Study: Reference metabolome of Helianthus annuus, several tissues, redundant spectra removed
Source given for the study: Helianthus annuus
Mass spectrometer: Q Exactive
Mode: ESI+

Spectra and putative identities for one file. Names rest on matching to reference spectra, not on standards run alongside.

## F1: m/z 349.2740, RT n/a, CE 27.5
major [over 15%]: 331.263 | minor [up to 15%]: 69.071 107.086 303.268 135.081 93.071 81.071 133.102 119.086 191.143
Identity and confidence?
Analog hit: FA 18:3 | [M+H-H2O]+ | delta +88.0524 | +C4H8O2. (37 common, 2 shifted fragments) That gives C22H37O3+. The formula is firmer than the structure.
Peak assignments: 69.071 C5H9+; 81.071 C6H9+; 93.071 C7H9+; 107.086 C8H11+; 119.086 C9H11+; 133.102 C10H13+; 135.081 C9H11O+; 331.263 C22H35O2+ (loss of H2O)

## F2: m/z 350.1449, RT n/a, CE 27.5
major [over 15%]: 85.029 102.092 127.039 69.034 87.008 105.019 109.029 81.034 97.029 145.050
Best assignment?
Composition C14H24NO9+; not identified further.
Peak assignments: 69.034 C4H5O+; 81.034 C5H5O+; 85.029 C4H5O2+; 87.008 C3H3O3+; 97.029 C5H5O2+; 105.019 C3H5O4+; 109.029 C6H5O2+; 127.039 C6H7O3+; 145.050 C6H9O4+

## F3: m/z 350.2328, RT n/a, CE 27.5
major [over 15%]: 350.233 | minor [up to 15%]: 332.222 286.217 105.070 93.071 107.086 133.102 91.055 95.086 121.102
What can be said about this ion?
C20H32NO4+; most likely C20H31NO4 as [M+H]+. No structure assigned.
Chance of each structure for C20H31NO4 [M+H]+: CC12CCC3C4(C)CCCC(C)(C(=O)O)C4CC(O)C3(CC1=NO)C2: 0.07; CC12CC3(CCC4C(C)(C(=O)O)CCCC4(C)C3CC1O)CC(=O)N2: 0.05; CC1(C(=O)O)CCCC2(C)C3CCC4(CO)CC3(CCC12)CC4=NO: 0.04; CC12CCC3C(CCC4C(C)(C(=O)O)CCC(O)C34C)(CC1=NO)C2: 0.04; other: 0.80
Peak assignments: 91.055 C7H7+; 93.071 C7H9+; 95.086 C7H11+; 105.070 C8H9+; 107.086 C8H11+; 121.102 C9H13+; 133.102 C10H13+; 286.217 C19H28NO+ (loss of CH2O2 + H2O); 332.222 C20H30NO3+ (loss of H2O); 350.233 C20H32NO4+ (precursor)

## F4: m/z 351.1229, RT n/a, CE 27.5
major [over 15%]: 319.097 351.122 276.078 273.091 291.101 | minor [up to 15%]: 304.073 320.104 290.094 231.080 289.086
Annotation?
Composition C21H19O5+; not identified further.
Peak assignments: 231.080 C17H11O+; 273.091 C19H13O2+ (loss of C2H6O3); 276.078 C18H12O3+•; 289.086 C19H13O3+ (loss of C2H6O2); 290.094 C19H14O3+•; 304.073 C19H12O4+•; 319.097 C20H15O4+ (loss of CH4O); 351.122 C21H19O5+ (precursor)

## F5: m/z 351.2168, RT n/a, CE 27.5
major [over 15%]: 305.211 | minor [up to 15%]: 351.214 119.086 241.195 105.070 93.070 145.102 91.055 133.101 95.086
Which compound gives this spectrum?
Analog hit: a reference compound | C=C1CCC2C(C)(C(=O)O)CCCC2(C)C1CCC(=CCO)CO | [M+H-H2O]+ | delta +31.9898 | +O2. (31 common, 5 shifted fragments) Ion formula C20H31O5+. Reads as two more oxygens. Treat the relationship as a lead only.
Peak assignments: 91.055 C7H7+; 93.070 C7H9+; 95.086 C7H11+; 105.070 C8H9+; 119.086 C9H11+; 133.101 C10H13+; 145.102 C11H13+; 305.211 C19H29O3+ (loss of CH2O2); 351.214 C20H31O5+ (precursor)

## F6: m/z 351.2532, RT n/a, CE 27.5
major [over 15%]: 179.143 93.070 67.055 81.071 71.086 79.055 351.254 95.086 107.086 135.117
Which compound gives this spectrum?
Composition C21H35O4+; not identified further.
Peak assignments: 67.055 C5H7+; 71.086 C5H11+; 79.055 C6H7+; 81.071 C6H9+; 93.070 C7H9+; 95.086 C7H11+; 107.086 C8H11+; 135.117 C10H15+; 179.143 C12H19O+; 351.254 C21H35O4+ (precursor)

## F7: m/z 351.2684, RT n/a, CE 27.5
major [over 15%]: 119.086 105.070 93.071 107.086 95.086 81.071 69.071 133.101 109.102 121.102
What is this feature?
Composition C25H35O+; not identified further.
Peak assignments: 69.071 C5H9+; 81.071 C6H9+; 93.071 C7H9+; 95.086 C7H11+; 105.070 C8H9+; 107.086 C8H11+; 109.102 C8H13+; 119.086 C9H11+; 121.102 C9H13+; 133.101 C10H13+

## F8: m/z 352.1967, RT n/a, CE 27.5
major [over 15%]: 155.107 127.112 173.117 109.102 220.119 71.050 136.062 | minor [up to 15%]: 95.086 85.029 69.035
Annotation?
C15H30NO8+; most likely C15H26O8 as [M+NH4]+. No structure assigned. Likely class: Fatty Acyls.
Peak assignments: 69.035 C4H5O+; 71.050 C4H7O+; 85.029 C4H5O2+; 95.086 C7H11+; 109.102 C8H13+; 127.112 C8H15O+; 155.107 C9H15O2+; 173.117 C9H17O3+; 220.119 C9H18NO5+

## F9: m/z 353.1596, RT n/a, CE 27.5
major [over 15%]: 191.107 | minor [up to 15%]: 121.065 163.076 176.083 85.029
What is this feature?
Ion formula probably C18H25O7+.
Chance of each structure for C18H24O7 [M+H]+: CC1=CCc2c(O)cc(C)c(OC3OC(CO)C(O)C(O)C3O)c2C1: 0.11; CC1=CCc2c(OC3OC(CO)C(O)C(O)C3O)cc(C)c(O)c2C1: 0.07; other: 0.82
Peak assignments: 85.029 C4H5O2+; 121.065 C8H9O+; 163.076 C10H11O2+; 191.107 C12H15O2+

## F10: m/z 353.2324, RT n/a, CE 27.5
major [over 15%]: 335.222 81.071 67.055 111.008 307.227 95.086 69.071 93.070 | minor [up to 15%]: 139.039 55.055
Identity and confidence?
C20H33O5+; most likely C20H32O5 as [M+H]+. No structure assigned.
Chance of each structure for C20H32O5 [M+H]+: O=C(O)CCCCCCCCCCCCCCc1cc(O)cc(=O)o1 (in silico): 0.12; 3-(2,5-dioxo-4-tridecylfuran-3-yl)propanoic acid, CCCCCCCCCCCCCC1=C(CCC(=O)O)C(=O)OC1=O: 0.06; CCCCCCCCCCCCC(Cc1cc(O)cc(=O)o1)C(=O)O (in silico): 0.03; other: 0.79
Peak assignments: 55.055 C4H7+; 67.055 C5H7+; 69.071 C5H9+; 81.071 C6H9+; 93.070 C7H9+; 95.086 C7H11+; 111.008 C5H3O3+; 139.039 C7H7O3+; 307.227 C19H31O3+ (loss of CH2O2); 335.222 C20H31O4+ (loss of H2O)

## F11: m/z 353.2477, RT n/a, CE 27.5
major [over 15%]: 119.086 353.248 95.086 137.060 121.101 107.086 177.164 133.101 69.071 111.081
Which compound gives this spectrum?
Composition C24H33O2+; not identified further.
Peak assignments: 69.071 C5H9+; 95.086 C7H11+; 107.086 C8H11+; 111.081 C7H11O+; 119.086 C9H11+; 121.101 C9H13+; 133.101 C10H13+; 137.060 C8H9O2+; 177.164 C13H21+; 353.248 C24H33O2+ (precursor)

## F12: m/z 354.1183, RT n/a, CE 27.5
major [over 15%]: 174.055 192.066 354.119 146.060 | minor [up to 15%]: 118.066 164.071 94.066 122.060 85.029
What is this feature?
Composition C16H20NO8+; not identified further.
Peak assignments: 85.029 C4H5O2+; 94.066 C6H8N+; 118.066 C8H8N+; 122.060 C7H8NO+; 146.060 C9H8NO+; 164.071 C9H10NO2+; 174.055 C10H8NO2+; 192.066 C10H10NO3+; 354.119 C16H20NO8+ (precursor)

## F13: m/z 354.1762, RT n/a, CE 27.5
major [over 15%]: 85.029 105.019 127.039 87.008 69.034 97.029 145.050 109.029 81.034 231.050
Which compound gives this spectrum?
C14H28NO9+; most likely C14H24O9 as [M+NH4]+. No structure assigned.
Chance of each structure for C14H24O9 [M+NH4]+: CC(C)CCOC1OC(COC(=O)CC(=O)O)C(O)C(O)C1O (in silico): 0.07; CCCCCOC1OC(COC(=O)CC(=O)O)C(O)C(O)C1O (in silico): 0.05; other: 0.88
Peak assignments: 69.034 C4H5O+; 81.034 C5H5O+; 85.029 C4H5O2+; 87.008 C3H3O3+; 97.029 C5H5O2+; 105.019 C3H5O4+; 109.029 C6H5O2+; 127.039 C6H7O3+; 145.050 C6H9O4+

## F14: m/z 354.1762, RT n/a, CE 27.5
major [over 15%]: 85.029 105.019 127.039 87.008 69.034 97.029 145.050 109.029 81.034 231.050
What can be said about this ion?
C14H28NO9+; most likely C14H24O9 as [M+NH4]+. No structure assigned. Likely class: Fatty Acyls.
Chance of each structure for C14H24O9 [M+NH4]+: CC(C)CCOC1OC(COC(=O)CC(=O)O)C(O)C(O)C1O (in silico): 0.07; CCCCCOC1OC(COC(=O)CC(=O)O)C(O)C(O)C1O (in silico): 0.05; other: 0.88
Peak assignments: 69.034 C4H5O+; 81.034 C5H5O+; 85.029 C4H5O2+; 87.008 C3H3O3+; 97.029 C5H5O2+; 105.019 C3H5O4+; 109.029 C6H5O2+; 127.039 C6H7O3+; 145.050 C6H9O4+

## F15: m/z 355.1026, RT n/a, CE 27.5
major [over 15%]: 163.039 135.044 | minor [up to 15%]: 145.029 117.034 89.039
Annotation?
Chlorogenic Acid, C16H18O9, [M+H]+, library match (level 2). SMILES O=C(C=Cc1ccc(O)c(O)c1)OC1CC(O)(C(=O)O)CC(O)C1O The isomer Cryptochlorogenic acid (O=C(C=Cc1ccc(O)c(O)c1)OC1C(O)CC(O)(C(=O)O)CC1O) fits about as well.
Peak assignments: 89.039 C7H5+; 117.034 C8H5O+; 135.044 C8H7O2+; 145.029 C9H5O2+; 163.039 C9H7O3+

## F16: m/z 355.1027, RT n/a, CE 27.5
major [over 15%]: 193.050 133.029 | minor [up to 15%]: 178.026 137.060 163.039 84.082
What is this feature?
[M+H]+ of C16H18O9. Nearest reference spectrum Scopolin, COc1cc2ccc(=O)oc2cc1OC1OC(CO)C(O)C(O)C1O; the fit is partial, so an isomer is as likely. Class: Coumarins and derivatives.
Peak assignments: 133.029 C8H5O2+; 137.060 C8H9O2+; 193.050 C10H9O4+

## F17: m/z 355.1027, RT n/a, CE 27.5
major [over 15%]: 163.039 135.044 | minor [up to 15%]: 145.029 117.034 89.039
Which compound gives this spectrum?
[M+H]+ of Chlorogenic Acid (C16H18O9); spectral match. O=C(C=Cc1ccc(O)c(O)c1)OC1CC(O)(C(=O)O)CC(O)C1O The spectrum does not separate it from Cryptochlorogenic acid (O=C(C=Cc1ccc(O)c(O)c1)OC1C(O)CC(O)(C(=O)O)CC1O). Compound class: Organooxygen compounds.
Peak assignments: 89.039 C7H5+; 117.034 C8H5O+; 135.044 C8H7O2+; 145.029 C9H5O2+; 163.039 C9H7O3+

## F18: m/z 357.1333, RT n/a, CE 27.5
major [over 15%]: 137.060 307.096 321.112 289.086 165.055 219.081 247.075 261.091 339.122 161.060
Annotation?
C20H21O6+; most likely C20H20O6 as [M+H]+. No structure assigned.
Chance of each structure for C20H20O6 [M+H]+: Balanophonin, COc1cc(C2Oc3c(OC)cc(C=CC=O)cc3C2CO)ccc1O: 0.43; COc1cc2c(cc1O)-c1c(OC)cc(C=CC=O)cc1C(CO)C2O: 0.04; other: 0.53
Peak assignments: 137.060 C8H9O2+; 161.060 C10H9O2+; 165.055 C9H9O3+; 219.081 C16H11O+; 247.075 C17H11O2+; 261.091 C18H13O2+ (loss of C2H8O4); 289.086 C19H13O3+ (loss of CH8O3); 307.096 C19H15O4+ (loss of CH6O2); 321.112 C20H17O4+ (loss of 2 H2O)

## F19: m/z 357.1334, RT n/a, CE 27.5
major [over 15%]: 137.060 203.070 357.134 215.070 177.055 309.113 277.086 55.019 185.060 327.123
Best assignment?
Composition C20H21O6+; not identified further.
Chance of each structure: Balanophonin, COc1cc(C2Oc3c(OC)cc(C=CC=O)cc3C2CO)ccc1O as [M+H]+: 0.17; Erythro-Guaiacylglycerol-beta-coniferyl aldehyde ether, COc1cc(C(O)C(CO)Oc2ccc(C=CC=O)cc2OC)ccc1O as [M+H-H2O]+: 0.04; Pluviatilol, COc1cc(C2OCC3C(c4ccc5c(c4)OCO5)OCC23)ccc1O as [M+H]+: 0.03; other: 0.76
Peak assignments: 55.019 C3H3O+; 137.060 C8H9O2+; 177.055 C10H9O3+; 185.060 C12H9O2+; 203.070 C12H11O3+; 215.070 C13H11O3+; 277.086 C18H13O3+ (loss of C2H8O3); 309.113 C19H17O4+ (loss of CH4O2); 327.123 C19H19O5+ (loss of CH2O); 357.134 C20H21O6+ (precursor)

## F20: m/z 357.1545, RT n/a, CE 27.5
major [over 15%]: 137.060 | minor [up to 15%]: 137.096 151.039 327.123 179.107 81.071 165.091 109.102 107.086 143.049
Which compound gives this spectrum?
C17H25O8+; most likely C17H24O8 as [M+H]+. No structure assigned.
Peak assignments: 81.071 C6H9+; 107.086 C8H11+; 109.102 C8H13+; 137.060 C8H9O2+; 137.096 C9H13O+; 143.049 C10H7O+; 151.039 C8H7O3+; 165.091 C10H13O2+; 179.107 C11H15O2+

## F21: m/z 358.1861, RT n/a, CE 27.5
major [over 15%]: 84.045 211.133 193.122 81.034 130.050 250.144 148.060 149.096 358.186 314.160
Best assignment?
Composition C17H28NO7+; not identified further. Likely class: Carboxylic acids and derivatives.
Peak assignments: 81.034 C5H5O+; 84.045 C4H6NO+; 130.050 C5H8NO3+; 148.060 C5H10NO4+; 149.096 C10H13O+; 193.122 C12H17O2+; 211.133 C12H19O3+; 250.144 C14H20NO3+; 358.186 C17H28NO7+ (precursor)

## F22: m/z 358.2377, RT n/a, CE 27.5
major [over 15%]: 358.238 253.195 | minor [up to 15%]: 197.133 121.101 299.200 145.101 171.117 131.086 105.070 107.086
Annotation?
Composition C22H32NO3+; not identified further. Likely class: Prenol lipids.
Peak assignments: 105.070 C8H9+; 107.086 C8H11+; 121.101 C9H13+; 131.086 C10H11+; 145.101 C11H13+; 171.117 C13H15+; 197.133 C15H17+; 253.195 C19H25+; 358.238 C22H32NO3+ (precursor)

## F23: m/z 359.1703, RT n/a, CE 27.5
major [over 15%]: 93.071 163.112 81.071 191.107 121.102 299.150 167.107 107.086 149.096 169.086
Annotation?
C17H27O8+; most likely C17H26O8 as [M+H]+. No structure assigned.
Peak assignments: 81.071 C6H9+; 93.071 C7H9+; 107.086 C8H11+; 121.102 C9H13+; 149.096 C10H13O+; 163.112 C11H15O+; 167.107 C10H15O2+; 169.086 C9H13O3+; 191.107 C12H15O2+; 299.150 C15H23O6+ (loss of C2H4O2)

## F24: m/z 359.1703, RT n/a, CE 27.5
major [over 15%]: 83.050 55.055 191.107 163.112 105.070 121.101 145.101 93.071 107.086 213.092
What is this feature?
Composition C17H27O8+; not identified further.
Peak assignments: 55.055 C4H7+; 83.050 C5H7O+; 93.071 C7H9+; 105.070 C8H9+; 107.086 C8H11+; 121.101 C9H13+; 145.101 C11H13+; 163.112 C11H15O+; 191.107 C12H15O2+; 213.092 C14H13O2+

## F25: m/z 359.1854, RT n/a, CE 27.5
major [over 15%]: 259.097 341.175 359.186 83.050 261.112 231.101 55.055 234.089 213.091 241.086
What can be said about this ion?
Composition C21H27O5+; not identified further.
Peak assignments: 55.055 C4H7+; 83.050 C5H7O+; 213.091 C14H13O2+; 234.089 C13H14O4+•; 241.086 C15H13O3+; 259.097 C15H15O4+; 261.112 C15H17O4+ (loss of C6H10O); 341.175 C21H25O4+ (loss of H2O); 359.186 C21H27O5+ (precursor)

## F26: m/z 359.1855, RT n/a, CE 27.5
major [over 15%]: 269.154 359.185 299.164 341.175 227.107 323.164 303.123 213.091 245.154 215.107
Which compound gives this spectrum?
Composition C21H27O5+; not identified further.
Peak assignments: 213.091 C14H13O2+; 215.107 C14H15O2+; 227.107 C15H15O2+; 245.154 C16H21O2+; 269.154 C18H21O2+ (loss of C3H6O3); 299.164 C19H23O3+ (loss of C2H4O2); 303.123 C17H19O5+ (loss of C4H8); 323.164 C21H23O3+ (loss of 2 H2O); 341.175 C21H25O4+ (loss of H2O); 359.185 C21H27O5+ (precursor)

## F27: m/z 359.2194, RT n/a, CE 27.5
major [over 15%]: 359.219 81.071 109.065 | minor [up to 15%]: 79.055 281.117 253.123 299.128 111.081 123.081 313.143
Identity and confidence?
C20H32NaO4+; most likely C20H32O4 as [M+Na]+. No structure assigned.
Peak assignments: 79.055 C6H7+; 81.071 C6H9+; 109.065 C7H9O+; 111.081 C7H11O+; 123.081 C8H11O+; 359.219 C20H32NaO4+ (precursor)

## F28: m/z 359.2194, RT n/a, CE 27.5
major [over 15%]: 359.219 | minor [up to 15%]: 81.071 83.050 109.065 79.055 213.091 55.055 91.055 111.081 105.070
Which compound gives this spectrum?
C20H32NaO4+; most likely C20H32O4 as [M+Na]+. No structure assigned.
Peak assignments: 55.055 C4H7+; 79.055 C6H7+; 81.071 C6H9+; 83.050 C5H7O+; 91.055 C7H7+; 105.070 C8H9+; 109.065 C7H9O+; 111.081 C7H11O+; 359.219 C20H32NaO4+ (precursor)

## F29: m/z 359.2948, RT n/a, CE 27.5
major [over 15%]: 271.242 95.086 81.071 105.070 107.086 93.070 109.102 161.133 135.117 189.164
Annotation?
Composition C24H39O2+; not identified further.
Peak assignments: 81.071 C6H9+; 93.070 C7H9+; 95.086 C7H11+; 105.070 C8H9+; 107.086 C8H11+; 109.102 C8H13+; 135.117 C10H15+; 161.133 C12H17+; 189.164 C14H21+; 271.242 C20H31+ (loss of C4H8O2)

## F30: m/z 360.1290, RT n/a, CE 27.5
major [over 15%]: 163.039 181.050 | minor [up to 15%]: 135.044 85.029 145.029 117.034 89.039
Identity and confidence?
[M+NH4]+ of C15H18O9: Glucocaffeic acid, O=C(O)C=Cc1ccc(OC2OC(CO)C(O)C(O)C2O)c(O)c1, or an isomer much like it. Likely class: Organooxygen compounds.
Chance of each structure for C15H18O9 [M+NH4]+: Glucocaffeic acid, O=C(O)C=Cc1ccc(OC2OC(CO)C(O)C(O)C2O)c(O)c1: 0.22; Caffeic acid 3-glucoside, O=C(O)C=Cc1ccc(O)c(OC2OC(CO)C(O)C(O)C2O)c1: 0.21; Caffeic acid hexoside, O=C(C=Cc1ccc(O)c(O)c1)OC1OC(CO)C(O)C(O)C1O: 0.11; other: 0.46
Peak assignments: 85.029 C4H5O2+; 89.039 C7H5+; 117.034 C8H5O+; 135.044 C8H7O2+; 145.029 C9H5O2+; 163.039 C9H7O3+; 181.050 C9H9O4+

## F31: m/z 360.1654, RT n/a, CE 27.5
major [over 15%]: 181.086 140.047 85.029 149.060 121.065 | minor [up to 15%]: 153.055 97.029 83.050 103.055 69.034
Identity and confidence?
C16H26NO8+; most likely C16H22O8 as [M+NH4]+. No structure assigned. Likely class: Organooxygen compounds.
Peak assignments: 69.034 C4H5O+; 83.050 C5H7O+; 85.029 C4H5O2+; 97.029 C5H5O2+; 103.055 C8H7+; 121.065 C8H9O+; 140.047 C7H8O3+•; 149.060 C9H9O2+; 153.055 C8H9O3+; 181.086 C10H13O3+

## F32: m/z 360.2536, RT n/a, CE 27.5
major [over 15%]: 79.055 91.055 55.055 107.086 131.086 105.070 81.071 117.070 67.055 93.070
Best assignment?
Composition C22H34NO3+; not identified further.
Peak assignments: 55.055 C4H7+; 67.055 C5H7+; 79.055 C6H7+; 81.071 C6H9+; 91.055 C7H7+; 93.070 C7H9+; 105.070 C8H9+; 107.086 C8H11+; 117.070 C9H9+; 131.086 C10H11+

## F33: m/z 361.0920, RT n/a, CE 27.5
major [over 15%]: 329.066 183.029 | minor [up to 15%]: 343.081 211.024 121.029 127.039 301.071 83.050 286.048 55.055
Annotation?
C18H17O8+; most likely C18H16O8 as [M+H]+. No structure assigned.
Peak assignments: 55.055 C4H7+; 83.050 C5H7O+; 121.029 C7H5O2+; 127.039 C6H7O3+; 183.029 C8H7O5+; 211.024 C9H7O6+; 301.071 C16H13O6+ (loss of C2H4O2); 329.066 C17H13O7+ (loss of CH4O); 343.081 C18H15O7+ (loss of H2O)

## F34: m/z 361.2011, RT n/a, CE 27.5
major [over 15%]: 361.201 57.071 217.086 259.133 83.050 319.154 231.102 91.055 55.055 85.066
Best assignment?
Composition C21H29O5+; not identified further.
Peak assignments: 55.055 C4H7+; 57.071 C4H9+; 83.050 C5H7O+; 85.066 C5H9O+; 91.055 C7H7+; 217.086 C13H13O3+; 231.102 C14H15O3+; 259.133 C16H19O3+; 319.154 C18H23O5+ (loss of C3H6); 361.201 C21H29O5+ (precursor)

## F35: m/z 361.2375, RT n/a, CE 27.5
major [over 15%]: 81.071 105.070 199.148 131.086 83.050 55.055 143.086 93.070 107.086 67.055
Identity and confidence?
Composition C22H33O4+; not identified further.
Chance of each structure for C22H32O4 [M+H]+: Iloprost, CC#CCC(C)C(O)C=CC1C(O)CC2CC(=CCCCC(=O)O)CC21: 0.17; other: 0.83
Peak assignments: 55.055 C4H7+; 67.055 C5H7+; 81.071 C6H9+; 83.050 C5H7O+; 93.070 C7H9+; 105.070 C8H9+; 107.086 C8H11+; 131.086 C10H11+; 143.086 C11H11+; 199.148 C15H19+

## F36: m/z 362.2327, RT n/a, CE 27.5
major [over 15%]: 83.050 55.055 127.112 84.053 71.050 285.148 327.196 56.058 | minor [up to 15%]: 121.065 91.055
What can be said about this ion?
C21H32NO4+; most likely C21H28O4 as [M+NH4]+. No structure assigned.
Peak assignments: 55.055 C4H7+; 71.050 C4H7O+; 83.050 C5H7O+; 91.055 C7H7+; 121.065 C8H9O+; 127.112 C8H15O+; 327.196 C21H27O3+ (loss of H2O + NH3)

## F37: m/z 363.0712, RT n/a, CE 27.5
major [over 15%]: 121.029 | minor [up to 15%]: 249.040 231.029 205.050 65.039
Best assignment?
Ion formula probably C17H15O9+.
Peak assignments: 65.039 C5H5+; 121.029 C7H5O2+; 205.050 C11H9O4+; 231.029 C12H7O5+; 249.040 C12H9O6+

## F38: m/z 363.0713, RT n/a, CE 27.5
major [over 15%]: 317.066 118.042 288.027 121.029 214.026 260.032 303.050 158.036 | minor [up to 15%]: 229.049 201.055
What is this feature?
Ion formula probably C17H15O9+.
Peak assignments: 118.042 C8H6O+•; 121.029 C7H5O2+; 158.036 C10H6O2+•; 201.055 C12H9O3+; 229.049 C13H9O4+; 260.032 C13H8O6+•; 288.027 C14H8O7+•; 303.050 C15H11O7+ (loss of C2H4O2); 317.066 C16H13O7+ (loss of CH2O2)
